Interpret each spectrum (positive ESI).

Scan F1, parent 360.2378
>70%: 202.144 [C10H20NO3+ (C8H14O3 lost)], 184.133 [C10H18NO2+ (C8H16O4 lost)]
30-70%: 360.238 [precursor]
10-30%: 288.181 [C14H26NO5+ (C4H8O lost)], 270.170 [C14H24NO4+ (C4H10O2 lost)], 252.159, 228.159 [C12H22NO3+ (C6H12O3 lost)], 166.123 [C10H16NO+ (C8H18O5 lost)]
<10%: 342.228 [C18H32NO5+ (H2O lost)], 234.149
Result: Likely formula C18H33NO6 ([M+H]+, ion C18H34NO6+). tR 2.9 min.

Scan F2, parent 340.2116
>70%: 340.211 [precursor]
30-70%: 322.201 [C18H28NO4+ (H2O lost)], 304.190 [C18H26NO3+ (2 H2O lost)]
10-30%: 114.092 [C6H12NO+]
<10%: 322.249, 276.195 [C17H26NO2+ (CH2O2 + H2O lost)], 264.159 [C15H22NO3+ (C3H8O2 lost)], 209.165, 116.071 [C5H10NO2+], 114.056 [C5H8NO2+]
Result: Likely formula C18H29NO5 ([M+H]+, ion C18H30NO5+). tR 3.5 min.

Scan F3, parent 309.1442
>70%: 180.102 [C10H14NO2+ (C5H7NO3 lost)], 120.081 [C8H10N+ (C7H11NO5 lost)]
10-30%: 84.045 [C4H6NO+]
<10%: 309.146 [precursor], 292.117, 186.091 [C12H12NO+ (C3H9NO4 lost)], 163.075 [C10H11O2+ (C5H10N2O3 lost)], 131.049 [C9H7O+ (C6H14N2O4 lost)], 130.050 [C5H8NO3+ (C10H13NO2 lost)], 121.065 [C8H9O+ (C7H12N2O4 lost)]
Result: Likely formula C15H20N2O5 ([M+H]+, ion C15H21N2O5+). tR 3.6 min.
Possible structures for C15H20N2O5 [M+H]+ (probability): COC(=O)C(Cc1ccccc1)NC(=O)CCC(N)C(=O)O (in silico) (0.23); not listed (0.77)

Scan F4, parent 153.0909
>70%: 153.091 [precursor], 125.096 [C8H13O+ (CO lost)], 107.086 [C8H11+ (CH2O2 lost)]
30-70%: 135.080 [C9H11O+ (H2O lost)], 111.969, 95.050 [C6H7O+ (C3H6O lost)], 79.055 [C6H7+ (C3H6O2 lost)]
10-30%: 111.081 [C7H11O+ (C2H2O lost)], 93.070 [C7H9+ (C2H4O2 lost)], 81.070 [C6H9+ (C3H4O2 lost)]
Result: Composition C9H13O2+; not identified further. May be an in-source fragment. tR 3.4 min.

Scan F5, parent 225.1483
>70%: 99.044 [C5H7O2+ (C8H14O lost)]
30-70%: 183.138 [C11H19O2+ (C2H2O lost)], 167.107 [C10H15O2+ (C3H6O lost)], 107.086 [C8H11+ (C5H10O3 lost)]
10-30%: 225.148 [precursor], 165.127 [C11H17O+ (C2H4O2 lost)], 149.096 [C10H13O+ (C3H8O2 lost)], 123.081 [C8H11O+ (C5H10O2 lost)], 109.065 [C7H9O+ (C6H12O2 lost)], 71.050 [C4H7O+ (C9H14O2 lost)]
Result: Composition C13H21O3+; not identified further. tR 3.0 min.

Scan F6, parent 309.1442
>70%: 166.086 [C9H12NO2+ (C6H9NO3 lost)], 120.081 [C8H10N+ (C7H11NO5 lost)]
10-30%: 309.144 [precursor], 144.065 [C6H10NO3+ (C9H11NO2 lost)], 84.045 [C4H6NO+]
<10%: 292.118 [C15H18NO5+ (NH3 lost)], 246.112 [C14H16NO3+ (CH5NO2 lost)], 186.091 [C12H12NO+ (C3H9NO4 lost)], 149.060, 131.049 [C9H7O+ (C6H14N2O4 lost)]
Result: Likely formula C15H20N2O5 ([M+H]+, ion C15H21N2O5+). tR 2.9 min.
Possible structures for C15H20N2O5 [M+H]+ (probability): COC(=O)C(N)CCC(=O)NC(Cc1ccccc1)C(=O)O (in silico) (0.16); not listed (0.84)

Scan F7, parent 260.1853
>70%: 225.148 [C13H21O3+ (H2O + NH3 lost)]
30-70%: 167.107 [C10H15O2+ (C3H11NO2 lost)], 149.096 [C10H13O+ (C3H13NO3 lost)], 146.045, 123.081 [C8H11O+ (C5H15NO3 lost)], 107.086 [C8H11+ (C5H15NO4 lost)], 99.044 [C5H7O2+ (C8H19NO2 lost)]
10-30%: 183.138 [C11H19O2+ (C2H7NO2 lost)], 125.096 [C8H13O+ (C5H13NO3 lost)], 100.040
Result: Composition C13H26NO4+; not identified further. tR 3.1 min.

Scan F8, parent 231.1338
>70%: 214.107 [C10H16NO4+ (NH3 lost)], 154.086 [C8H12NO2+ (C2H7NO2 lost)]
30-70%: 168.102 [C9H14NO2+ (CH5NO2 lost)], 100.040 [C4H6NO2+ (C6H13NO2 lost)]
10-30%: 231.137, 186.149, 158.096, 132.102 [C6H14NO2+ (C4H5NO2 lost)], 86.097 [C5H12N+ (C5H7NO4 lost)], 72.081 [C4H10N+ (C6H9NO4 lost)]
Result: Likely formula C10H18N2O4 ([M+H]+, ion C10H19N2O4+). tR 3.0 min.
Possible structures for C10H18N2O4 [M+H]+ (probability): CCC(C)C(NC(=O)CCC(N)=O)C(=O)O (in silico) (0.09); CC(C)CC(NC(=O)CCC(N)=O)C(=O)O (in silico) (0.07); not listed (0.84)

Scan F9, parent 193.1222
>70%: 175.112 [C12H15O+ (H2O lost)]
30-70%: 193.122 [precursor], 147.117 [C11H15+ (CH2O2 lost)], 121.065 [C8H9O+ (C4H8O lost)], 119.086 [C9H11+ (C3H6O2 lost)], 109.065 [C7H9O+ (C5H8O lost)], 105.070 [C8H9+ (C4H8O2 lost)]
10-30%: 147.080 [C10H11O+ (C2H6O lost)], 133.101 [C10H13+ (C2H4O2 lost)], 93.070 [C7H9+ (C5H8O2 lost)]
Result: Composition C12H17O2+; not identified further. tR 3.6 min.

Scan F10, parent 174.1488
>70%: 100.112 [C6H14N+ (C3H6O2 lost)]
10-30%: 174.149 [precursor], 125.096 [C8H13O+ (CH7NO lost)], 97.102 [C7H13+ (C2H7NO2 lost)]
<10%: 157.122, 132.102, 114.092, 83.086 [C6H11+ (C3H9NO2 lost)], 72.081 [C4H10N+ (C5H10O2 lost)], 55.055
Result: Likely formula C9H19NO2 ([M+H]+, ion C9H20NO2+). tR 3.4 min.

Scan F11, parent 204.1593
>70%: 186.149 [C10H20NO2+ (H2O lost)], 130.123 [C7H16NO+ (C3H6O2 lost)], 112.112 [C7H14N+ (C3H8O3 lost)]
30-70%: 204.159 [precursor], 187.096, 137.096 [C9H13O+ (CH9NO2 lost)], 123.081 [C8H11O+ (C2H11NO2 lost)], 102.055 [C4H8NO2+ (C6H14O lost)], 95.086 [C7H11+ (C3H11NO3 lost)]
10-30%: 109.101 [C8H13+ (C2H9NO3 lost)]
Result: Likely formula C10H21NO3 ([M+H]+, ion C10H22NO3+). tR 3.4 min.

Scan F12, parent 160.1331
>70%: 114.128 [C7H16N+ (CH2O2 lost)]
30-70%: 100.112 [C6H14N+ (C2H4O2 lost)]
10-30%: 131.974, 113.964
<10%: 147.964, 135.945, 90.948, 72.938, 56.936, 55.935
Result: Composition C8H18NO2+; not identified further. Class: Carboxylic acids and derivatives. tR 3.0 min.

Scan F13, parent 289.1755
>70%: 146.117 [C7H16NO2+ (C6H9NO3 lost)], 86.097 [C5H12N+]
10-30%: 289.176 [precursor], 272.149 [C13H22NO5+ (NH3 lost)], 144.065 [C6H10NO3+ (C7H15NO2 lost)], 84.045 [C4H6NO+]
<10%: 212.128 [C11H18NO3+ (C2H7NO2 lost)], 184.133, 116.071, 69.071
Result: Likely formula C13H24N2O5 ([M+H]+, ion C13H25N2O5+). tR 3.4 min.
Possible structures for C13H24N2O5 [M+H]+ (probability): COC(=O)C(N)CCC(=O)NC(CC(C)C)C(=O)OC (in silico) (0.13); not listed (0.87)

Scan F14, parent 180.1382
>70%: 162.128 [C11H16N+ (H2O lost)]
30-70%: 180.138 [precursor]
10-30%: 174.985, 152.107 [C9H14NO+ (C2H4 lost)], 120.081 [C8H10N+ (C3H8O lost)]
<10%: 162.091, 162.055, 156.975, 152.071, 105.034
Result: Composition C11H18NO+; not identified further. tR 3.1 min.

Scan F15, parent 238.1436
>70%: 238.144 [precursor]
30-70%: 220.133 [C13H18NO2+ (H2O lost)]
10-30%: 136.076 [C8H10NO+ (C5H10O2 lost)]
<10%: 214.922, 213.923, 206.117 [C12H16NO2+ (CH4O lost)], 196.097 [C10H14NO3+ (C3H6 lost)], 192.138 [C12H18NO+ (CH2O2 lost)], 178.086 [C10H12NO2+ (C3H8O lost)], 140.118
Result: Composition C13H20NO3+; not identified further. tR 3.3 min.

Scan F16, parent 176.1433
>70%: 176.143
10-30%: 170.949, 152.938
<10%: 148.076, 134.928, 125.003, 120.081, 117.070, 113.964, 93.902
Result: No annotation. tR 3.0 min.

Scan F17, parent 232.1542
>70%: 232.154 [precursor], 172.133 [C9H18NO2+ (C2H4O2 lost)]
30-70%: 154.123 [C9H16NO+ (C2H6O3 lost)]
10-30%: 214.180, 186.149 [C10H20NO2+ (CH2O2 lost)]
<10%: 226.954, 214.144 [C11H20NO3+ (H2O lost)], 182.117 [C10H16NO2+ (CH6O2 lost)], 140.107 [C8H14NO+ (C3H8O3 lost)], 130.050 [C5H8NO3+ (C6H14O lost)]
Result: Composition C11H22NO4+; not identified further. tR 3.0 min.

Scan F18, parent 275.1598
>70%: 146.117 [C7H16NO2+ (C5H7NO3 lost)], 86.097 [C5H12N+ (C7H11NO5 lost)]
10-30%: 275.160 [precursor], 258.133 [C12H20NO5+ (NH3 lost)], 130.050 [C5H8NO3+ (C7H15NO2 lost)], 84.045 [C4H6NO+ (C8H17NO4 lost)]
<10%: 212.128 [C11H18NO3+ (CH5NO2 lost)], 198.112 [C10H16NO3+ (C2H7NO2 lost)], 184.133 [C10H18NO2+ (C2H5NO3 lost)], 69.071
Result: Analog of gamma-Glutamylleucine (CC(C)CC(N=C(O)CCC(N)C(=O)O)C(=O)O); mass difference +14.0157, +CH2. Likely C12H22N2O5, observed as [M+H]+. Most simply one more CH2 (methylated form or homolog), position undetermined. tR 3.1 min.

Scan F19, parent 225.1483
>70%: 207.138 [C13H19O2+ (H2O lost)], 193.134, 189.127 [C13H17O+ (2 H2O lost)]
30-70%: 225.148 [precursor], 207.185, 179.143 [C12H19O+ (CH2O2 lost)], 161.132 [C12H17+ (CH2O2 + H2O lost)], 121.101 [C9H13+ (C4H8O3 lost)]
10-30%: 123.081 [C8H11O+ (C5H10O2 lost)], 119.086 [C9H11+ (C4H10O3 lost)]
Result: Likely formula C13H20O3 ([M+H]+, ion C13H21O3+). tR 3.4 min.

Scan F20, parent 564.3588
>70%: 89.060 [C4H9O2+]
30-70%: 133.086 [C6H13O3+]
10-30%: 177.112 [C8H17O4+], 87.045 [C4H7O2+]
<10%: 547.332 [C24H51O13+ (NH3 lost)], 283.175, 221.138 [C10H21O5+], 175.096 [C8H15O4+], 131.070 [C6H11O3+], 107.071
Result: dodecaethylene glycol, C24H50O13, [M+NH4]+, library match (level 2). SMILES C(COCCOCCOCCOCCOCCOCCOCCOCCOCCO)OCCOCCO. tR 3.7 min.

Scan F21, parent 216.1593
>70%: 184.133 [C10H18NO2+ (CH4O lost)]
30-70%: 216.159 [precursor], 166.123 [C10H16NO+ (CH6O2 lost)]
<10%: 198.149 [C11H20NO2+ (H2O lost)], 172.042, 141.055, 139.112 [C9H15O+ (C2H7NO2 lost)], 138.128 [C9H16N+ (C2H6O3 lost)], 121.101 [C9H13+ (C2H9NO3 lost)], 81.070 [C6H9+ (C5H13NO3 lost)]
Result: Likely formula C11H21NO3 ([M+H]+, ion C11H22NO3+). tR 3.6 min.

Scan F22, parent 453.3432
>70%: 453.343 [precursor]
30-70%: 435.333 [C24H43N4O3+ (H2O lost)]
10-30%: 322.249 [C18H32N3O2+ (C6H13NO2 lost)], 209.165 [C12H21N2O+], 114.092 [C6H12NO+]
<10%: 340.259 [C18H34N3O3+ (C6H11NO lost)], 228.159 [C12H22NO3+], 226.191 [C12H24N3O+], 113.108 [C6H13N2+], 96.081 [C6H10N+]
Result: Composition C24H45N4O4+; not identified further. tR 3.5 min.

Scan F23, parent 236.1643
>70%: 236.164 [precursor]
10-30%: 218.154 [C14H20NO+ (H2O lost)]
<10%: 218.117, 218.081, 190.159 [C13H20N+ (CH2O2 lost)], 190.123 [C12H16NO+ (C2H6O lost)], 190.086, 115.095, 114.092 [C6H12NO+ (C8H10O lost)], 104.071 [C4H10NO2+ (C10H12 lost)]
Result: Composition C14H22NO2+; not identified further. tR 3.4 min.

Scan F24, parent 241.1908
>70%: 241.191 [precursor], 101.108 [C5H13N2+ (C8H12O2 lost)]
10-30%: 141.091 [C8H13O2+ (C5H12N2 lost)], 140.071 [C7H10NO2+ (C6H15N lost)], 123.081 [C8H11O+ (C5H14N2O lost)]
<10%: 223.180 [C13H23N2O+ (H2O lost)], 223.133, 125.096 [C8H13O+ (C5H12N2O lost)], 107.086, 95.086 [C7H11+ (C6H14N2O2 lost)]
Result: Composition C13H25N2O2+; not identified further. tR 3.4 min.

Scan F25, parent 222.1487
>70%: 222.149 [precursor]
30-70%: 190.123 [C12H16NO+ (CH4O lost)]
<10%: 204.102, 178.123 [C11H16NO+ (C2H4O lost)], 172.112, 163.039, 162.128 [C11H16N+ (C2H4O2 lost)], 119.049 [C8H7O+ (C5H13NO lost)], 106.065, 58.066 [C3H8N+ (C10H12O2 lost)]
Result: Composition C13H20NO2+; not identified further. tR 3.3 min.

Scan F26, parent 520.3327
>70%: 89.060 [C4H9O2+]
30-70%: 133.086 [C6H13O3+]
10-30%: 503.306 [C22H47O12+ (NH3 lost)], 177.112 [C8H17O4+]
<10%: 239.149, 221.138 [C10H21O5+], 131.070 [C6H11O3+], 107.071, 87.045 [C4H7O2+], 73.065 [C4H9O+]
Result: [M+NH4]+, C22H46O12, OCCOCCOCCOCCOCCOCCOCCOCCOCCOCCOCCO, undecaethylene glycol [level 2]. tR 3.5 min.

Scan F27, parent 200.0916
>70%: 168.065 [C8H10NO3+ (CH4O lost)]
30-70%: 140.070 [C7H10NO2+ (C2H4O2 lost)], 128.951
10-30%: 158.961, 153.956, 146.961, 135.945, 69.071 [C5H9+ (C4H5NO4 lost)]
<10%: 176.972, 88.969
Result: Composition C9H14NO4+; not identified further. tR 3.2 min.

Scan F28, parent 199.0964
>70%: 181.086 [C10H13O3+ (H2O lost)]
30-70%: 163.075 [C10H11O2+ (2 H2O lost)], 135.080 [C9H11O+ (CH2O2 + H2O lost)], 95.050 [C6H7O+ (C4H8O3 lost)]
10-30%: 153.091 [C9H13O2+ (CH2O2 lost)], 139.075 [C8H11O2+ (C2H4O2 lost)], 111.081 [C7H11O+ (C3H4O3 lost)], 100.076, 99.044 [C5H7O2+ (C5H8O2 lost)], 97.065 [C6H9O+ (C4H6O3 lost)]
Result: Composition C10H15O4+; not identified further. tR 3.2 min.

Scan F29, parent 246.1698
>70%: 246.170 [precursor], 172.133 [C9H18NO2+ (C3H6O2 lost)]
10-30%: 154.123 [C9H16NO+ (C3H8O3 lost)], 133.101 [C10H13+ (C2H11NO4 lost)]
<10%: 228.138, 196.133 [C11H18NO2+ (CH6O2 lost)], 179.107 [C11H15O2+ (CH9NO2 lost)], 161.096 [C11H13O+ (CH11NO3 lost)], 151.112 [C10H15O+ (C2H9NO3 lost)], 109.101 [C8H13+ (C4H11NO4 lost)]
Result: Composition C12H24NO4+; not identified further. tR 3.2 min.

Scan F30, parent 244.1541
>70%: 170.117 [C9H16NO2+ (C3H6O2 lost)]
30-70%: 244.154 [precursor], 125.096 [C8H13O+ (C4H9NO3 lost)]
10-30%: 189.112 [C9H17O4+ (C3H5N lost)], 153.091 [C9H13O2+ (C3H9NO2 lost)], 142.123 [C8H16NO+ (C4H6O3 lost)], 135.080 [C9H11O+ (C3H11NO3 lost)], 107.086 [C8H11+ (C4H11NO4 lost)], 97.102 [C7H13+ (C5H9NO4 lost)], 74.061 [C3H8NO+ (C9H14O3 lost)]
Result: Composition C12H22NO4+; not identified further. tR 3.3 min.

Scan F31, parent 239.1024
>70%: 207.076 [C10H11N2O3+ (CH4O lost)]
30-70%: 208.060 [C10H10NO4+ (CH5N lost)]
10-30%: 222.076 [C11H12NO4+ (NH3 lost)], 162.055 [C9H8NO2+ (C2H7NO2 lost)]
<10%: 221.164, 190.050 [C10H8NO3+ (CH7NO lost)], 152.107 [C9H14NO+ (C2HNO3 lost)], 88.076 [C4H10NO+ (C7H5NO3 lost)], 71.049 [C4H7O+ (C7H8N2O3 lost)], 70.065 [C4H8N+ (C7H7NO4 lost)]
Result: Composition C11H15N2O4+; not identified further. tR 3.6 min.

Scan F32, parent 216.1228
>70%: 181.086 [C10H13O3+ (H2O + NH3 lost)]
30-70%: 199.096 [C10H15O4+ (NH3 lost)]
10-30%: 198.149
<10%: 180.138, 163.075 [C10H11O2+ (2 H2O + NH3 lost)], 156.102 [C8H14NO2+ (C2H4O2 lost)], 139.075 [C8H11O2+ (C2H7NO2 lost)], 135.080 [C9H11O+ (CH7NO3 lost)], 124.076, 95.050 [C6H7O+ (C4H11NO3 lost)]
Result: Likely formula C10H14O4 ([M+NH4]+, ion C10H18NO4+). tR 3.3 min.
Possible structures for C10H14O4 [M+NH4]+ (probability): 1-(2-methyl-5-oxooxolan-2-yl)pentane-1,4-dione, CC(=O)CCC(=O)C1(C)CCC(=O)O1 (0.41); 5-methyl-5-[(5-oxooxolan-2-yl)methyl]oxolan-2-one, CC1(CC2CCC(=O)O2)CCC(=O)O1 (0.15); Cephalosporolide F, CC1CCC2(CC3OC(=O)CC3O2)O1 (0.05); not listed (0.39)

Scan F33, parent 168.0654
>70%: 140.071 [C7H10NO2+ (CO lost)], 69.071 [C5H9+ (C3HNO3 lost)]
10-30%: 168.065 [precursor], 112.076 [C6H10NO+ (C2O2 lost)]
<10%: 144.966, 141.054, 123.044, 97.065 [C6H9O+ (C2HNO2 lost)], 95.050 [C6H7O+ (C2H3NO2 lost)], 70.066 [C4H8N+ (C4H2O3 lost)]
Result: Composition C8H10NO3+; not identified further. tR 3.2 min.

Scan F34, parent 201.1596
>70%: 201.160 [precursor]
30-70%: 170.117 [C9H16NO2+ (CH5N lost)]
10-30%: 124.112 [C8H14N+ (C2H7NO2 lost)]
<10%: 177.956, 169.133 [C9H17N2O+ (CH4O lost)], 169.069, 155.975, 152.107 [C9H14NO+ (CH7NO lost)], 141.074, 114.092 [C6H12NO+ (C4H9NO lost)]
Result: Composition C10H21N2O2+; not identified further. tR 3.2 min.

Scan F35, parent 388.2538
>70%: 133.086 [C6H13O3+], 89.060 [C4H9O2+]
30-70%: 371.227 [C16H35O9+ (NH3 lost)]
10-30%: 177.112 [C8H17O4+]
<10%: 388.253 [precursor], 327.201, 283.175, 239.149, 221.138, 87.045
Result: C16H34O9, seen as [M+NH4]+; assigned to Octaethylene glycol, OCCOCCOCCOCCOCCOCCOCCOCCO. tR 2.9 min.
Possible structures for C16H34O9 [M+NH4]+ (probability): Octaethylene glycol, OCCOCCOCCOCCOCCOCCOCCOCCO (0.92); not listed (0.08)

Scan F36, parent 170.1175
>70%: 170.117 [precursor], 125.096 [C8H13O+ (CH3NO lost)], 107.086 [C8H11+ (CH5NO2 lost)], 97.102 [C7H13+ (C2H3NO2 lost)]
30-70%: 142.123 [C8H16NO+ (CO lost)], 135.080 [C9H11O+ (H2O + NH3 lost)], 124.112 [C8H14N+ (CH2O2 lost)], 83.086 [C6H11+ (C3H5NO2 lost)]
10-30%: 79.055 [C6H7+ (C3H9NO2 lost)], 55.055 [C4H7+ (C5H9NO2 lost)]
Result: Composition C9H16NO2+; not identified further. tR 3.4 min.

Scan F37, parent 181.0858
>70%: 181.086 [precursor]
30-70%: 163.075 [C10H11O2+ (H2O lost)], 135.080 [C9H11O+ (CH2O2 lost)], 99.044 [C5H7O2+ (C5H6O lost)]
10-30%: 153.091 [C9H13O2+ (CO lost)], 121.065 [C8H9O+ (C2H4O2 lost)], 111.081 [C7H11O+ (C3H2O2 lost)], 107.086 [C8H11+ (C2H2O3 lost)], 95.050 [C6H7O+ (C4H6O2 lost)], 93.070 [C7H9+ (C3H4O3 lost)]
Result: Composition C10H13O3+; not identified further. May be an in-source fragment. tR 3.2 min.

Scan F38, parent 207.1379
>70%: 207.138 [precursor], 189.127 [C13H17O+ (H2O lost)]
30-70%: 201.943, 163.112 [C11H15O+ (C2H4O lost)], 161.096 [C11H13O+ (C2H6O lost)], 149.096 [C10H13O+ (C3H6O lost)], 147.080 [C10H11O+ (C3H8O lost)], 123.081 [C8H11O+ (C5H8O lost)], 119.086 [C9H11+ (C4H8O2 lost)], 115.964
Result: Composition C13H19O2+; not identified further. tR 3.5 min.

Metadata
Source given for the study: environmental samples
Material: algae extract
Method: laboratory 9
Extract: PPL solid-phase extraction
Title: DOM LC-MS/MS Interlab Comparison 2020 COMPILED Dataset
